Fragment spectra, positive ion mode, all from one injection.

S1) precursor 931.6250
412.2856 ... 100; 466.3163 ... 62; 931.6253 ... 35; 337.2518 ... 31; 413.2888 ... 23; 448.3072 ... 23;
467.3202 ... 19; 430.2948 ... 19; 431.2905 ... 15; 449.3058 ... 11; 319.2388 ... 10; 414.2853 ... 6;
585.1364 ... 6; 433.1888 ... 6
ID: Ion formula C52H87N2O12+; adduct and structure open. (p = 1.00). Retention time: 244 s.
Assigned peaks: 931.6253: C52H87N2O12+ (precursor) | 466.3163: C26H44NO6+ | 448.3072: C26H42NO5+ | 430.2948: C26H40NO4+ | 414.2853: C22H40NO6+ | 412.2856: C26H38NO3+

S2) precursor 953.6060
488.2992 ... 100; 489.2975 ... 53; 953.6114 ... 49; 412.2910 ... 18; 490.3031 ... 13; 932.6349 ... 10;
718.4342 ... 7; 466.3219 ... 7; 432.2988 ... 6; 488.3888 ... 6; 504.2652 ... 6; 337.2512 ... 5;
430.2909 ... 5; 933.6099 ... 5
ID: Ion formula C52H86N2NaO12+; adduct and structure open. Class: Steroids and steroid derivatives. (p = 1.00). Retention time: 244 s.
Assigned peaks: 953.6114: C52H86N2NaO12+ (precursor) | 718.4342: C41H61NNaO8+ | 412.2910: C19H42NO8+

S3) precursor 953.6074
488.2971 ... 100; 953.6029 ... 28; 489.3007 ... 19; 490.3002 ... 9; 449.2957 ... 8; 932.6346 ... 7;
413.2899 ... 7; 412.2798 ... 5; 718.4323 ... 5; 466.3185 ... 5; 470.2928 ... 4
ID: Ion formula C52H86N2NaO12+; adduct and structure open. Class: Steroids and steroid derivatives. (p = 1.00). Retention time: 245 s.
Assigned peaks: 953.6029: C52H86N2NaO12+ (precursor) | 718.4323: C41H61NNaO8+

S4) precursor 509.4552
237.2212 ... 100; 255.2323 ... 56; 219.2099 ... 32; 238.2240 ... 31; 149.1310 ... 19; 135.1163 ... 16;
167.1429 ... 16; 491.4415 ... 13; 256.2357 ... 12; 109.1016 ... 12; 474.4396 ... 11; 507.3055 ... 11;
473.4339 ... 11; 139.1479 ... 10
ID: Ion formula C32H61O4+; adduct and structure open. (p = 1.00). Retention time: 557 s.
Assigned peaks: 491.4415: C32H59O3+ loss of H2O | 473.4339: C32H57O2+ loss of 2 H2O | 255.2323: C16H31O2+ | 237.2212: C16H29O+ | 219.2099: C16H27+ | 167.1429: C11H19O+ | 149.1310: C11H17+ | 139.1479: C10H19+ | 135.1163: C10H15+ | 109.1016: C8H13+

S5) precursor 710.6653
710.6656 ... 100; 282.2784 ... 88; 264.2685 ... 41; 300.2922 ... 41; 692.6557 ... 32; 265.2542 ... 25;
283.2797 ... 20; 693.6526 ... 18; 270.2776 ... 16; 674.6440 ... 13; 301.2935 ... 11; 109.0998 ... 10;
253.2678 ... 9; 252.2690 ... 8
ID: Likely formula C44H87NO5 ([M+H]+, ion C44H88NO5+). (p = 0.93). Retention time: 638 s.
Assigned peaks: 710.6656: C44H88NO5+ (precursor) | 692.6557: C44H86NO4+ loss of H2O | 674.6440: C44H84NO3+ loss of 2 H2O | 300.2922: C18H38NO2+ | 282.2784: C18H36NO+ | 270.2776: C17H36NO+ | 265.2542: C18H33O+ | 264.2685: C18H34N+ | 252.2690: C17H34N+ | 109.0998: C8H13+

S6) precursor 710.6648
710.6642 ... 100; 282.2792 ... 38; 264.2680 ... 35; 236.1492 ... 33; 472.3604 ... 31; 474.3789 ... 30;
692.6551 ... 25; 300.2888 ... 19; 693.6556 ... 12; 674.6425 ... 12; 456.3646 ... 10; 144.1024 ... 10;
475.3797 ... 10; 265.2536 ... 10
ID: Likely formula C44H87NO5 ([M+H]+, ion C44H88NO5+). (p = 0.90). Retention time: 670 s.
Assigned peaks: 710.6642: C44H88NO5+ (precursor) | 692.6551: C44H86NO4+ loss of H2O | 674.6425: C44H84NO3+ loss of 2 H2O | 456.3646: C26H50NO5+ | 300.2888: C18H38NO2+ | 282.2792: C18H36NO+ | 265.2536: C18H33O+ | 264.2680: C18H34N+ | 236.1492: C10H22NO5+ | 144.1024: C7H14NO2+

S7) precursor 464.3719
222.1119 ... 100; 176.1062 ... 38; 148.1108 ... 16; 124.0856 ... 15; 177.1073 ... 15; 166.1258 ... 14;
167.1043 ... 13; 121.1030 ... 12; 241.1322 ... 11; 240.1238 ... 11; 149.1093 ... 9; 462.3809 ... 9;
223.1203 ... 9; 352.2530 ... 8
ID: Ion formula C28H50NO4+; adduct and structure open. (p = 0.93). Retention time: 691 s.
Assigned peaks: 240.1238: C12H18NO4+ | 222.1119: C12H16NO3+ | 176.1062: C11H14NO+ | 148.1108: C10H14N+ | 121.1030: C9H13+

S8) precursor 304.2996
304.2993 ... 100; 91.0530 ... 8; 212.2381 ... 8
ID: [M]+ of C21H38N: Benzododecinium, CCCCCCCCCCCC[N+](C)(C)Cc1ccccc1, or an isomer much like it. (p = 0.97). Retention time: 765 s.
Possible structures for C21H38N [M]+ (probability): Benzododecinium, CCCCCCCCCCCC[N+](C)(C)Cc1ccccc1 (97%) | other (3%)
Assigned peaks: 304.2993: C21H38N+ (precursor) | 212.2381: C14H30N+ loss of C7H8 | 91.0530: C7H7+

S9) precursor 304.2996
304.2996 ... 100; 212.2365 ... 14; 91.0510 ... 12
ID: [M]+ of C21H38N: Benzododecinium, CCCCCCCCCCCC[N+](C)(C)Cc1ccccc1, or an isomer much like it. (p = 0.96). Retention time: 796 s.
Possible structures for C21H38N [M]+ (probability): Benzododecinium, CCCCCCCCCCCC[N+](C)(C)Cc1ccccc1 (49%) | other (51%)
Assigned peaks: 304.2996: C21H38N+ (precursor) | 212.2365: C14H30N+ loss of C7H8

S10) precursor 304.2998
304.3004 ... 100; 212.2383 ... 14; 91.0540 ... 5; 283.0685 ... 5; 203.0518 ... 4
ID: Ion formula C21H38N+; adduct and structure open. (p = 1.00). Retention time: 828 s.
Assigned peaks: 304.3004: C21H38N+ (precursor) | 212.2383: C14H30N+ loss of C7H8 | 91.0540: C7H7+

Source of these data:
Species: Cyanobacteria
MS platform: maXis
Preparation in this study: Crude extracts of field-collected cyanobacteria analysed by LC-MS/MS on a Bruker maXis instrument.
Sample: material: field-collected marine cyanobacteria crude extract; method: maXis LC-MS/MS
Data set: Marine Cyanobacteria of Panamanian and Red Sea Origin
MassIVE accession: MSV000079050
